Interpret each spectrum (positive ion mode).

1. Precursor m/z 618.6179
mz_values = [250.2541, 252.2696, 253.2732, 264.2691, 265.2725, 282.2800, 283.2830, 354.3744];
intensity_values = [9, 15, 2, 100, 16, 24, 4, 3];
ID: Lipid: Cer 18:1;O2/23:0 (C41H81NO3, [M+H-H2O]+). Eluted at 24.9 min.
Peak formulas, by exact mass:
- m/z 250.2541 C17H32N+
- m/z 252.2696 C17H34N+
- m/z 264.2691 C18H34N+
- m/z 282.2800 C18H36NO+

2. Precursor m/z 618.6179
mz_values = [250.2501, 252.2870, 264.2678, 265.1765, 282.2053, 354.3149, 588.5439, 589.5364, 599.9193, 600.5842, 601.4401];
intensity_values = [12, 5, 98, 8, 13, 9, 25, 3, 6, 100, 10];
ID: Level 3: Cer 18:1;O2/23:0 | C41H81NO3 | [M+H-H2O]+. Eluted at 24.9 min.
Peak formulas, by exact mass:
- m/z 264.2678 C18H34N+
- m/z 600.5842 C41H76O2+•

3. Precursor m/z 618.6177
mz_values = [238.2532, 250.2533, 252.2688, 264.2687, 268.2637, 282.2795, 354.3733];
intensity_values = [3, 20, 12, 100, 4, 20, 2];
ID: [M+H-H2O]+ of Cer 18:1;O2/23:0, C41H81NO3 (rule-based lipid annotation). Eluted at 25.0 min.
Peak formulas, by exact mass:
- m/z 250.2533 C17H32N+
- m/z 252.2688 C17H34N+
- m/z 264.2687 C18H34N+
- m/z 282.2795 C18H36NO+

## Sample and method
Instrument: LTQ Velos ETD
Method: LC-MS/MS lipidomics positive mode
Run type: pooled QC
Title: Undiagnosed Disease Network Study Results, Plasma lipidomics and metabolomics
